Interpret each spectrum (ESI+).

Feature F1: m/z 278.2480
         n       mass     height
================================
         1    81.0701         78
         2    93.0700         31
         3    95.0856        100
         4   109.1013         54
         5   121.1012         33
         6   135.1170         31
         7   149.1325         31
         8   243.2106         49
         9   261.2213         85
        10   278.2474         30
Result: Ion formula C18H32NO+; adduct and structure open. Estimated probability 0.96. Observed at 9.8 min.
Assigned peaks: 278.2474 C18H32NO+ (precursor) | 261.2213 C18H29O+ (loss of NH3) | 243.2106 C18H27+ (loss of H2O + NH3) | 149.1325 C11H17+ (loss of C7H15NO) | 135.1170 C10H15+ (loss of C8H17NO) | 121.1012 C9H13+ (loss of C9H19NO) | 109.1013 C8H13+ (loss of C10H19NO) | 95.0856 C7H11+ (loss of C11H21NO) | 93.0700 C7H9+ (loss of C11H23NO) | 81.0701 C6H9+ (loss of C12H23NO)

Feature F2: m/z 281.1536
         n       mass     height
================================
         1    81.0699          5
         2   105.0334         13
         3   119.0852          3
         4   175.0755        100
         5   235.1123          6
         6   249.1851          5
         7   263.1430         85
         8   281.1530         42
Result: Ion C19H21O2+, likely [M+H]+ of C19H20O2; structure open. Estimated probability 0.83. Observed at 10.3 min.
Assigned peaks: 281.1530 C19H21O2+ (precursor) | 263.1430 C19H19O+ (loss of H2O) | 235.1123 C17H15O+ (loss of C2H6O) | 175.0755 C11H11O2+ (loss of C8H10) | 105.0334 C7H5O+ (loss of C12H16O) | 81.0699 C6H9+

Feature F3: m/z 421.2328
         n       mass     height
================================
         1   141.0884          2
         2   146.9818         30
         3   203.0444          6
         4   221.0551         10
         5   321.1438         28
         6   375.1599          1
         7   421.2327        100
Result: Ion C18H39NaO7P+, likely [M+Na]+ of C18H39O7P; structure open. Class: Organic phosphoric acids and derivatives. Estimated probability 1.00. Observed at 10.4 min.
Assigned peaks: 421.2327 C18H39NaO7P+ (precursor) | 321.1438 C12H27NaO6P+ (loss of C6H12O) | 221.0551 C6H15NaO5P+ | 203.0444 C6H13NaO4P+ | 146.9818 C2H5NaO4P+ | 141.0884 C6H14NaO2+
Structure candidates for C18H39O7P [M+Na]+, most likely first: Tri(butoxyethyl)phosphate, CCCCOCCOP(=O)(OCCOCCCC)OCCOCCCC, p=0.17 | something else, p=0.83

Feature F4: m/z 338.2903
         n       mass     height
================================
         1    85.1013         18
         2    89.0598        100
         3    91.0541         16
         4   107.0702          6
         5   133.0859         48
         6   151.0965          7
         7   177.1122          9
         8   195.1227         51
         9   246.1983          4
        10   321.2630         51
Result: Ion C17H40NO5+, likely [M+NH4]+ of C17H36O5; structure open. Class: Organooxygen compounds. Estimated probability 0.99. Observed at 10.0 min.
Assigned peaks: 321.2630 C17H37O5+ (loss of NH3) | 195.1227 C8H19O5+ (loss of C9H21N) | 151.0965 C6H15O4+ (loss of C11H25NO) | 107.0702 C4H11O3+ | 91.0541 C7H7+ | 85.1013 C6H13+
Structure candidates for C17H36O5 [M+NH4]+, most likely first: 2-[2-[2-(2-nonoxyethoxy)ethoxy]ethoxy]ethanol, CCCCCCCCCOCCOCCOCCOCCO, p=0.34 | 2-[2-[2-[2-(7-methyloctoxy)ethoxy]ethoxy]ethoxy]ethanol, CC(C)CCCCCCOCCOCCOCCOCCO, p=0.06 | something else, p=0.60

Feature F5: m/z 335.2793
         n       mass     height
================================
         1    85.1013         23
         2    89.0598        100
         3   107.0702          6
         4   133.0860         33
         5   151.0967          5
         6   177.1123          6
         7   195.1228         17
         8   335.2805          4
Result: Ion formula C18H39O5+; adduct and structure open. Class: Organooxygen compounds. Estimated probability 1.00. Observed at 10.4 min.
Assigned peaks: 335.2805 C18H39O5+ (precursor) | 195.1228 C8H19O5+ (loss of C10H20) | 151.0967 C6H15O4+ (loss of C12H24O) | 107.0702 C4H11O3+ | 85.1013 C6H13+

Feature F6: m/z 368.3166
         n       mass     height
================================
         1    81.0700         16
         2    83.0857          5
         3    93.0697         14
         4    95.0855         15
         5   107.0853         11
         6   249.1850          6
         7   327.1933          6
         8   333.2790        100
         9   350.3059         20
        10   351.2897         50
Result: Ion formula C22H42NO3+; adduct and structure open. Estimated probability 1.00. Observed at 10.2 min.
Assigned peaks: 351.2897 C22H39O3+ (loss of NH3) | 350.3059 C22H40NO2+ (loss of H2O) | 333.2790 C22H37O2+ (loss of H2O + NH3) | 107.0853 C8H11+ | 95.0855 C7H11+ | 93.0697 C7H9+ | 83.0857 C6H11+ | 81.0700 C6H9+

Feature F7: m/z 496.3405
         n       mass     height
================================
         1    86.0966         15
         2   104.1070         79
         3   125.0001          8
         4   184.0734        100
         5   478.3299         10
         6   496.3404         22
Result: Level 3: LPC 16:0 | C24H50NO7P | [M+H]+. Observed at 10.2 min.
Assigned peaks: 496.3404 C24H51NO7P+ (precursor) | 478.3299 C24H49NO6P+ (loss of H2O) | 184.0734 C5H15NO4P+ | 125.0001 C2H6O4P+ | 104.1070 C5H14NO+ | 86.0966 C5H12N+

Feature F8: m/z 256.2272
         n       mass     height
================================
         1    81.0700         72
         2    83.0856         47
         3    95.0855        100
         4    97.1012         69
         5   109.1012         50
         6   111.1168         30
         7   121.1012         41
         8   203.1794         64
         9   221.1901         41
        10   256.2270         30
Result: Ion formula C15H30NO2+; adduct and structure open. Estimated probability 0.99. Observed at 9.6 min.
Assigned peaks: 256.2270 C15H30NO2+ (precursor) | 221.1901 C15H25O+ (loss of H2O + NH3) | 203.1794 C15H23+ (loss of 2 H2O + NH3) | 121.1012 C9H13+ (loss of C6H17NO2) | 111.1168 C8H15+ (loss of C7H15NO2) | 109.1012 C8H13+ (loss of C7H17NO2) | 97.1012 C7H13+ (loss of C8H17NO2) | 95.0855 C7H11+ (loss of C8H19NO2) | 83.0856 C6H11+ (loss of C9H19NO2) | 81.0700 C6H9+ (loss of C9H21NO2)

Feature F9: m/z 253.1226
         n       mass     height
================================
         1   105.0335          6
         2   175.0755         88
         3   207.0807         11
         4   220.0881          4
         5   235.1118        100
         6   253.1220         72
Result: Ion C17H17O2+, likely [M+H]+ of C17H16O2; structure open. Estimated probability 0.99. Observed at 9.8 min.
Assigned peaks: 253.1220 C17H17O2+ (precursor) | 235.1118 C17H15O+ (loss of H2O) | 207.0807 C15H11O+ (loss of C2H6O) | 175.0755 C11H11O2+ (loss of C6H6) | 105.0335 C7H5O+ (loss of C10H12O)

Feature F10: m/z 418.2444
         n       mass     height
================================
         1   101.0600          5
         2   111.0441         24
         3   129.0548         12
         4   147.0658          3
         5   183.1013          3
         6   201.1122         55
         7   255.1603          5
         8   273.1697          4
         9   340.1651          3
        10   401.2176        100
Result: Ion formula C20H36NO8+; adduct and structure open. Class: Carboxylic acids and derivatives. Estimated probability 1.00. Observed at 9.8 min.
Assigned peaks: 401.2176 C20H33O8+ (loss of NH3) | 201.1122 C10H17O4+ | 129.0548 C6H9O3+ | 111.0441 C6H7O2+ | 101.0600 C5H9O2+

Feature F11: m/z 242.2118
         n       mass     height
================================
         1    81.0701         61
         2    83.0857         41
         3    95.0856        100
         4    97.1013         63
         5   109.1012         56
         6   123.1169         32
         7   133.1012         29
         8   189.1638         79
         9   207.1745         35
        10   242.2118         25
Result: Ion formula C14H28NO2+; adduct and structure open. Estimated probability 1.00. Observed at 9.8 min.
Assigned peaks: 242.2118 C14H28NO2+ (precursor) | 207.1745 C14H23O+ (loss of H2O + NH3) | 189.1638 C14H21+ (loss of 2 H2O + NH3) | 133.1012 C10H13+ (loss of C4H15NO2) | 123.1169 C9H15+ (loss of C5H13NO2) | 109.1012 C8H13+ (loss of C6H15NO2) | 97.1013 C7H13+ (loss of C7H15NO2) | 95.0856 C7H11+ (loss of C7H17NO2) | 83.0857 C6H11+ (loss of C8H17NO2) | 81.0701 C6H9+ (loss of C8H19NO2)

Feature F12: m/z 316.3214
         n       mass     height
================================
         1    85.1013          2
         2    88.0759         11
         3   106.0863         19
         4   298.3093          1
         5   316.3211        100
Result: Ion formula C19H42NO2+; adduct and structure open. Estimated probability 1.00. Observed at 9.9 min.
Assigned peaks: 316.3211 C19H42NO2+ (precursor) | 85.1013 C6H13+

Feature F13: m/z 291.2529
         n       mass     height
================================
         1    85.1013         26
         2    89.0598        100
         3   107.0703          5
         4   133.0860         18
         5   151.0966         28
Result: Ion formula C16H35O4+; adduct and structure open. Estimated probability 1.00. Observed at 10.4 min.
Assigned peaks: 151.0966 C6H15O4+ (loss of C10H20) | 107.0703 C4H11O3+ (loss of C12H24O) | 85.1013 C6H13+

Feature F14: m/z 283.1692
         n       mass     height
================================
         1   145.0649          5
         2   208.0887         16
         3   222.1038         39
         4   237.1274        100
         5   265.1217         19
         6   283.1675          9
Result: Ion formula C19H23O2+; adduct and structure open. Estimated probability 0.99. Observed at 9.7 min.
Assigned peaks: 283.1675 C19H23O2+ (precursor) | 237.1274 C17H17O+ (loss of C2H6O) | 222.1038 C16H14O+• | 208.0887 C15H12O+• | 145.0649 C10H9O+ (loss of C9H14O)

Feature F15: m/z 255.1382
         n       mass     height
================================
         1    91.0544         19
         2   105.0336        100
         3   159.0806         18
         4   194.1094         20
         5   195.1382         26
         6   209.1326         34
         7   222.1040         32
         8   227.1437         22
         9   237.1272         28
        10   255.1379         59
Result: Ion formula C17H19O2+; adduct and structure open. Estimated probability 1.00. Observed at 9.9 min.
Assigned peaks: 255.1379 C17H19O2+ (precursor) | 237.1272 C17H17O+ (loss of H2O) | 227.1437 C16H19O+ (loss of CO) | 222.1040 C16H14O+• | 209.1326 C16H17+ (loss of CH2O2) | 194.1094 C15H14+• | 159.0806 C11H11O+ (loss of C6H8O) | 105.0336 C7H5O+ (loss of C10H14O) | 91.0544 C7H7+ (loss of C10H12O2)

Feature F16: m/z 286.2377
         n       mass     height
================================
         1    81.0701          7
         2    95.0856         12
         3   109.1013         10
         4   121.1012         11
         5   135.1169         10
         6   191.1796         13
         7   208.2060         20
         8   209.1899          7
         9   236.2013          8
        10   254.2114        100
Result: Ion C16H32NO3+, likely [M+H]+ of C16H31NO3; structure open. Estimated probability 0.99. Observed at 10.0 min.
Assigned peaks: 254.2114 C15H28NO2+ (loss of CH4O) | 236.2013 C15H26NO+ (loss of CH6O2) | 209.1899 C14H25O+ (loss of C2H7NO2) | 208.2060 C14H26N+ (loss of C2H6O3) | 191.1796 C14H23+ (loss of C2H9NO3) | 135.1169 C10H15+ (loss of C6H17NO3) | 121.1012 C9H13+ (loss of C7H19NO3) | 109.1013 C8H13+ (loss of C8H19NO3) | 95.0856 C7H11+ (loss of C9H21NO3) | 81.0701 C6H9+

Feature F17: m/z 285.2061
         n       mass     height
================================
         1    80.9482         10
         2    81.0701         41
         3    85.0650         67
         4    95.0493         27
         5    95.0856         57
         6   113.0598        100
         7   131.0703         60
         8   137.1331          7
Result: Ion formula C16H29O4+; adduct and structure open. Estimated probability 0.99. Observed at 9.9 min.
Assigned peaks: 137.1331 C10H17+ (loss of C6H12O4) | 131.0703 C6H11O3+ (loss of C10H18O) | 113.0598 C6H9O2+ (loss of C10H20O2) | 95.0856 C7H11+ (loss of C9H18O4) | 95.0493 C6H7O+ (loss of C10H22O3) | 85.0650 C5H9O+ | 81.0701 C6H9+

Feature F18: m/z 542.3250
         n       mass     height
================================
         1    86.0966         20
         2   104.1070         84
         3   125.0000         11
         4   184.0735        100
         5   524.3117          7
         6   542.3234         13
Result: Level 3: LPC 20:5 | C28H48NO7P | [M+H]+. Double-bond position and branching are not determined. Observed at 9.8 min.
Assigned peaks: 542.3234 C28H49NO7P+ (precursor) | 524.3117 C28H47NO6P+ (loss of H2O) | 184.0735 C5H15NO4P+ | 125.0000 C2H6O4P+ | 104.1070 C5H14NO+ | 86.0966 C5H12N+

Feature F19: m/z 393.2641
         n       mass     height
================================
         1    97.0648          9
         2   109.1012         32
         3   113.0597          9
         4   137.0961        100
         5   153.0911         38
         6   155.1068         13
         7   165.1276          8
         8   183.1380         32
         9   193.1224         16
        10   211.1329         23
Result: Ion formula C23H37O5+; adduct and structure open. Estimated probability 0.99. Observed at 10.2 min.
Assigned peaks: 211.1329 C12H19O3+ (loss of C11H18O2) | 193.1224 C12H17O2+ | 183.1380 C11H19O2+ | 165.1276 C11H17O+ | 155.1068 C9H15O2+ | 153.0911 C9H13O2+ | 137.0961 C9H13O+ | 113.0597 C6H9O2+ | 109.1012 C8H13+ | 97.0648 C6H9O+

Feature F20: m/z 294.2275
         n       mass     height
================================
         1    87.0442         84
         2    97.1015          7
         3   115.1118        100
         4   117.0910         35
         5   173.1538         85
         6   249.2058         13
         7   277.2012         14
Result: Ion C14H32NO5+, likely [M+NH4]+ of C14H28O5; structure open. Estimated probability 0.98. Observed at 9.8 min.
Assigned peaks: 277.2012 C14H29O5+ (loss of NH3) | 249.2058 C13H29O4+ (loss of CH3NO) | 173.1538 C10H21O2+ (loss of C4H11NO3) | 117.0910 C6H13O2+ (loss of C8H19NO3) | 115.1118 C7H15O+ (loss of C7H17NO4) | 97.1015 C7H13+ (loss of C7H19NO5) | 87.0442 C4H7O2+
Structure candidates for C14H28O5 [M+NH4]+, most likely first: 2-[2-(2-butoxypropoxy)propoxy]propyl formate, CCCCOC(C)COC(C)COC(C)COC=O, p=0.09 | CCCCOCC(C)OCC(C)OCC(C)OC=O (in silico), p=0.07 | CCCCOCCCOCCCOCCCOC=O (in silico), p=0.03 | 2-[2-(2-butan-2-yloxypropoxy)propoxy]propyl formate, CCC(C)OC(C)COC(C)COC(C)COC=O, p=0.03 | something else, p=0.78

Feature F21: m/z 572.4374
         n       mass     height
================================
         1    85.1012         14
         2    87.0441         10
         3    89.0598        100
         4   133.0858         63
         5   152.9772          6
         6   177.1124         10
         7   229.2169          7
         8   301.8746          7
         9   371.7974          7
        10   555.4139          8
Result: Ion C28H62NO10+, likely [M+NH4]+ of C28H58O10; structure open. Class: Organooxygen compounds. Estimated probability 0.95. Observed at 10.3 min.
Assigned peaks: 229.2169 C14H29O2+ | 177.1124 C8H17O4+ | 133.0858 C6H13O3+ | 89.0598 C4H9O2+ | 87.0441 C4H7O2+ | 85.1012 C6H13+
Structure candidates for C28H58O10 [M+NH4]+, most likely first: CCCCCCCCCCOCCOCCOCCOCCOCCOCCOCCOCCOCCO, p=0.48 | CC(C)CCCCCCCOCCOCCOCCOCCOCCOCCOCCOCCOCCO, p=0.05 | something else, p=0.47

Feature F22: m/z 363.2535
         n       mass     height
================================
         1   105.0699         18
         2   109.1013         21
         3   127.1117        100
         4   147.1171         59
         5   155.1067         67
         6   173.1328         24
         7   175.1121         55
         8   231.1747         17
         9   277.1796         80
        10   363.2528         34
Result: Ion formula C22H35O4+; adduct and structure open. Estimated probability 1.00. Observed at 10.3 min.
Assigned peaks: 363.2528 C22H35O4+ (precursor) | 277.1796 C17H25O3+ (loss of C5H10O) | 231.1747 C16H23O+ (loss of C6H12O3) | 175.1121 C12H15O+ (loss of C10H20O3) | 173.1328 C13H17+ (loss of C9H18O4) | 155.1067 C9H15O2+ | 147.1171 C11H15+ | 127.1117 C8H15O+ | 109.1013 C8H13+ | 105.0699 C8H9+

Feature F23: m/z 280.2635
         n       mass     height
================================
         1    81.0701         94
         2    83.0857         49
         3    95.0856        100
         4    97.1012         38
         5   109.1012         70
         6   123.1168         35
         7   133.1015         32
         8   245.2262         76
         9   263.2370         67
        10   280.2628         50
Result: Ion formula C18H34NO+; adduct and structure open. Class: Fatty Acyls. Estimated probability 0.99. Observed at 10.0 min.
Assigned peaks: 280.2628 C18H34NO+ (precursor) | 263.2370 C18H31O+ (loss of NH3) | 245.2262 C18H29+ (loss of H2O + NH3) | 133.1015 C10H13+ (loss of C8H21NO) | 123.1168 C9H15+ (loss of C9H19NO) | 109.1012 C8H13+ (loss of C10H21NO) | 97.1012 C7H13+ (loss of C11H21NO) | 95.0856 C7H11+ (loss of C11H23NO) | 83.0857 C6H11+ (loss of C12H23NO) | 81.0701 C6H9+ (loss of C12H25NO)

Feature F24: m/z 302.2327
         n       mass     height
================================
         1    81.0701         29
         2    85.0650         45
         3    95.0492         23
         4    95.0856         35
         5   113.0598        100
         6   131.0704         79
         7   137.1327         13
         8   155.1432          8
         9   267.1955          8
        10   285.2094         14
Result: Ion formula C16H32NO4+; adduct and structure open. Estimated probability 1.00. Observed at 9.8 min.
Assigned peaks: 267.1955 C16H27O3+ (loss of H2O + NH3) | 155.1432 C10H19O+ (loss of C6H13NO3) | 137.1327 C10H17+ (loss of C6H15NO4) | 131.0704 C6H11O3+ (loss of C10H21NO) | 113.0598 C6H9O2+ (loss of C10H23NO2) | 95.0856 C7H11+ | 95.0492 C6H7O+ | 85.0650 C5H9O+ | 81.0701 C6H9+

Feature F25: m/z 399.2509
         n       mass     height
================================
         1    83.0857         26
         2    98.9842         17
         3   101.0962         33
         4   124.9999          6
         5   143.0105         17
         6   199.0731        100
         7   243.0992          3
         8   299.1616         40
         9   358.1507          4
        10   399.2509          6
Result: Neutral formula C18H39O7P ([M+H]+); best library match Tri(butoxyethyl)phosphate, SMILES CCCCOCCOP(=O)(OCCOCCCC)OCCOCCCC. A positional isomer or stereoisomer could give the same spectrum. Belongs to Organic acids and derivatives > Organic phosphoric acids and derivatives. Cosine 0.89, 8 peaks. Observed at 10.4 min.
Assigned peaks: 399.2509 C18H40O7P+ (precursor) | 299.1616 C12H28O6P+ (*OP(=O)(OCCOCCCC)OCCOCCCC) | 243.0992 C8H20O6P+ (loss of C10H20O) | 199.0731 C6H16O5P+ | 143.0105 C2H8O5P+ | 124.9999 C2H6O4P+ | 101.0962 C6H13O+ (*CCOCCCC) | 98.9842 H4O4P+ | 83.0857 C6H11+

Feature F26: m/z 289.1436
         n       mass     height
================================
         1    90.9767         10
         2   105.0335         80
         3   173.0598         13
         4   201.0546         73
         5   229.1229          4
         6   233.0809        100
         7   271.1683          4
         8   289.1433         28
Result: Ion formula C17H21O4+; adduct and structure open. Estimated probability 0.99. Observed at 9.7 min.
Assigned peaks: 289.1433 C17H21O4+ (precursor) | 233.0809 C13H13O4+ (loss of C4H8) | 229.1229 C15H17O2+ (loss of C2H4O2) | 201.0546 C12H9O3+ (loss of C5H12O) | 173.0598 C11H9O2+ (loss of C6H12O2) | 105.0335 C7H5O+ (loss of C10H16O3)

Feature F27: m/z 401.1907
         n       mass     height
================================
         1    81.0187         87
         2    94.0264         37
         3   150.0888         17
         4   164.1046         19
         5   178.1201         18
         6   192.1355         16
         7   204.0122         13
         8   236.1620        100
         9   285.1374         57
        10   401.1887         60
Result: No annotation. Observed at 9.6 min.

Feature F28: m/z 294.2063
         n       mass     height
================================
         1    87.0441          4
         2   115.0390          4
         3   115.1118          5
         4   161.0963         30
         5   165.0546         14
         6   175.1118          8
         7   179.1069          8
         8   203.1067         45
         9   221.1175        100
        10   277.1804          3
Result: Ion formula C17H28NO3+; adduct and structure open. Estimated probability 1.00. Observed at 10.4 min.
Assigned peaks: 221.1175 C13H17O3+ (loss of C4H11N) | 179.1069 C11H15O2+ (loss of C6H13NO) | 175.1118 C12H15O+ (loss of C5H13NO2) | 165.0546 C9H9O3+ (loss of C8H19N) | 161.0963 C11H13O+ (loss of C6H15NO2) | 115.1118 C7H15O+ (loss of C10H13NO2)

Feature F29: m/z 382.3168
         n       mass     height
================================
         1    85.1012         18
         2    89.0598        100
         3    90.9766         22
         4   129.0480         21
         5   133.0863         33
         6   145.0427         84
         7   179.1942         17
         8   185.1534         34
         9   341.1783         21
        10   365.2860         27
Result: Ion C19H44NO6+, likely [M+NH4]+ of C19H40O6; structure open. Class: Organooxygen compounds. Estimated probability 0.93. Observed at 10.0 min.
Assigned peaks: 185.1534 C11H21O2+ (loss of C8H23NO4) | 133.0863 C6H13O3+ | 89.0598 C4H9O2+ | 85.1012 C6H13+
Structure candidates for C19H40O6 [M+NH4]+, most likely first: 3,6,9,12,15-Pentaoxatetracosan-1-ol, CCCCCCCCCOCCOCCOCCOCCOCCO, p=0.31 | something else, p=0.69

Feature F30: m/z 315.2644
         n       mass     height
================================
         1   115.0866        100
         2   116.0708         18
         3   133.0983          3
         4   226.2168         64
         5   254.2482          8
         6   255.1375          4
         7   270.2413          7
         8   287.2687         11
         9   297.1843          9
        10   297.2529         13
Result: Ion C17H35N2O3+, likely [M+H]+ of C17H34N2O3; structure open. Estimated probability 0.90. Observed at 9.5 min.
Assigned peaks: 297.2529 C17H33N2O2+ (loss of H2O) | 287.2687 C16H35N2O2+ (loss of CO) | 254.2482 C16H32NO+ (loss of CH3NO2) | 226.2168 C14H28NO+ (loss of C3H7NO2) | 116.0708 C5H10NO2+ (loss of C12H25NO) | 115.0866 C5H11N2O+

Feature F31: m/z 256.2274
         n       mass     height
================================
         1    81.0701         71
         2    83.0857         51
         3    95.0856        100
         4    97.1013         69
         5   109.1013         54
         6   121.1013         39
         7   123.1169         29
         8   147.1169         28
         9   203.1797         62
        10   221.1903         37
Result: Ion formula C15H30NO2+; adduct and structure open. Estimated probability 0.99. Observed at 10.1 min.
Assigned peaks: 221.1903 C15H25O+ (loss of H2O + NH3) | 203.1797 C15H23+ (loss of 2 H2O + NH3) | 123.1169 C9H15+ (loss of C6H15NO2) | 121.1013 C9H13+ (loss of C6H17NO2) | 109.1013 C8H13+ (loss of C7H17NO2) | 97.1013 C7H13+ (loss of C8H17NO2) | 95.0856 C7H11+ (loss of C8H19NO2) | 83.0857 C6H11+ (loss of C9H19NO2) | 81.0701 C6H9+ (loss of C9H21NO2)

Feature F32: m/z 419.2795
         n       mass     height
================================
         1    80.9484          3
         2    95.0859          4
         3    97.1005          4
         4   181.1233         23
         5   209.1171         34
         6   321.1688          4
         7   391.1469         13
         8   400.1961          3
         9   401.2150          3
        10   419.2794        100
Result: Ion formula C25H39O5+; adduct and structure open. Estimated probability 0.92. Observed at 10.0 min.
Assigned peaks: 419.2794 C25H39O5+ (precursor) | 321.1688 C18H25O5+ (loss of C7H14) | 209.1171 C12H17O3+ | 181.1233 C11H17O2+ | 97.1005 C7H13+ | 95.0859 C7H11+
Structure candidates for C25H38O5 [M+H]+, most likely first: smenopyrone, CCc1oc(C(C)C(O)C(C)C2=C(C)C(=O)C(C)C(C(C)CC)O2)c(C)c(=O)c1C, p=0.42 | something else, p=0.58

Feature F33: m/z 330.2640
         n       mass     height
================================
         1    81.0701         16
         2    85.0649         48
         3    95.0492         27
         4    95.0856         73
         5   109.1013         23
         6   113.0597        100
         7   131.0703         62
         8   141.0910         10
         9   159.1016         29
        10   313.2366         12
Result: Ion formula C18H36NO4+; adduct and structure open. Estimated probability 1.00. Observed at 10.4 min.
Assigned peaks: 313.2366 C18H33O4+ (loss of NH3) | 159.1016 C8H15O3+ (loss of C10H21NO) | 141.0910 C8H13O2+ (loss of C10H23NO2) | 131.0703 C6H11O3+ (loss of C12H25NO) | 113.0597 C6H9O2+ | 109.1013 C8H13+ | 95.0856 C7H11+ | 95.0492 C6H7O+ | 85.0649 C5H9O+ | 81.0701 C6H9+

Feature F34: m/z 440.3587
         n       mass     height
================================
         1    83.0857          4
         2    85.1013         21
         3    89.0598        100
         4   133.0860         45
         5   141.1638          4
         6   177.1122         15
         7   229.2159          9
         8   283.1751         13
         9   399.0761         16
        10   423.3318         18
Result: Ion C22H50NO7+, likely [M+NH4]+ of C22H46O7; structure open. Class: Organooxygen compounds. Estimated probability 0.99. Observed at 10.3 min.
Assigned peaks: 423.3318 C22H47O7+ (loss of NH3) | 283.1751 C12H27O7+ (loss of C10H23N) | 229.2159 C14H29O2+ | 177.1122 C8H17O4+ | 133.0860 C6H13O3+ | 89.0598 C4H9O2+ | 85.1013 C6H13+
Structure candidates for C22H46O7 [M+NH4]+, most likely first: CCCCCCCCCCOCCOCCOCCOCCOCCOCCO, p=0.45 | CC(C)CCCCCCCOCCOCCOCCOCCOCCOCCO, p=0.06 | something else, p=0.49

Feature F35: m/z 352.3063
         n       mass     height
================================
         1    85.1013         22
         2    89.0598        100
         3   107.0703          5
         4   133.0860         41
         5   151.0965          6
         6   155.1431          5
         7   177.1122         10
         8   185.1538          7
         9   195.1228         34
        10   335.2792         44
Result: Ion C18H42NO5+, likely [M+NH4]+ of C18H38O5; structure open. Class: Organooxygen compounds. Estimated probability 0.99. Observed at 10.4 min.
Assigned peaks: 335.2792 C18H39O5+ (loss of NH3) | 195.1228 C8H19O5+ (loss of C10H23N) | 185.1538 C11H21O2+ (loss of C7H21NO3) | 155.1431 C10H19O+ (loss of C8H23NO4) | 151.0965 C6H15O4+ | 107.0703 C4H11O3+ | 85.1013 C6H13+
Structure candidates for C18H38O5 [M+NH4]+, most likely first: 2-[2-[2-(2-decoxyethoxy)ethoxy]ethoxy]ethanol, CCCCCCCCCCOCCOCCOCCOCCO, p=0.37 | 2-[2-[2-[2-(8-methylnonoxy)ethoxy]ethoxy]ethoxy]ethanol, CC(C)CCCCCCCOCCOCCOCCOCCO, p=0.05 | something else, p=0.58

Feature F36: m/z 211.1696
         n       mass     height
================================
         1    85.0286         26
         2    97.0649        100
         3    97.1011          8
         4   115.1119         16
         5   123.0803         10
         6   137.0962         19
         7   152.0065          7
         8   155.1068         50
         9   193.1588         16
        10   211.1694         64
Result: Ion formula C13H23O2+; adduct and structure open. Estimated probability 1.00. Observed at 9.9 min.
Assigned peaks: 211.1694 C13H23O2+ (precursor) | 193.1588 C13H21O+ (loss of H2O) | 155.1068 C9H15O2+ (loss of C4H8) | 137.0962 C9H13O+ (loss of C4H10O) | 123.0803 C8H11O+ (loss of C5H12O) | 115.1119 C7H15O+ (loss of C6H8O) | 97.1011 C7H13+ (loss of C6H10O2) | 97.0649 C6H9O+ (loss of C7H14O) | 85.0286 C4H5O2+ (loss of C9H18)

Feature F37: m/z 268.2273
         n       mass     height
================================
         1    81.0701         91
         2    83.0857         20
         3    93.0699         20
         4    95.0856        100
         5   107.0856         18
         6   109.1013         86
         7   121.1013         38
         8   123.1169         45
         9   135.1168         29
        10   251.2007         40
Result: Ion formula C16H30NO2+; adduct and structure open. Estimated probability 0.97. Observed at 9.7 min.
Assigned peaks: 251.2007 C16H27O2+ (loss of NH3) | 135.1168 C10H15+ (loss of C6H15NO2) | 123.1169 C9H15+ (loss of C7H15NO2) | 121.1013 C9H13+ (loss of C7H17NO2) | 109.1013 C8H13+ (loss of C8H17NO2) | 107.0856 C8H11+ (loss of C8H19NO2) | 95.0856 C7H11+ (loss of C9H19NO2) | 93.0699 C7H9+ (loss of C9H21NO2) | 83.0857 C6H11+ (loss of C10H19NO2) | 81.0701 C6H9+ (loss of C10H21NO2)

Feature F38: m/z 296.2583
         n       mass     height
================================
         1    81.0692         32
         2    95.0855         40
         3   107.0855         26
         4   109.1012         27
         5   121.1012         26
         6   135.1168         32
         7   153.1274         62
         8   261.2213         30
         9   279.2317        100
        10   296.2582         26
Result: Ion formula C18H34NO2+; adduct and structure open. Estimated probability 1.00. Observed at 10.3 min.
Assigned peaks: 296.2582 C18H34NO2+ (precursor) | 279.2317 C18H31O2+ (loss of NH3) | 261.2213 C18H29O+ (loss of H2O + NH3) | 153.1274 C10H17O+ (loss of C8H17NO) | 135.1168 C10H15+ (loss of C8H19NO2) | 121.1012 C9H13+ (loss of C9H21NO2) | 109.1012 C8H13+ (loss of C10H21NO2) | 107.0855 C8H11+ (loss of C10H23NO2) | 95.0855 C7H11+ | 81.0692 C6H9+

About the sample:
Source given for the study: environmental samples
Instrument: Q Exactive
Method: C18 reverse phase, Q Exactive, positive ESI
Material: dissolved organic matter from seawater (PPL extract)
Extract: solid phase extraction (PPL), methanol
Project: Lab ETNP 2017 and 2018
Keywords: DOM, marine metabolomes
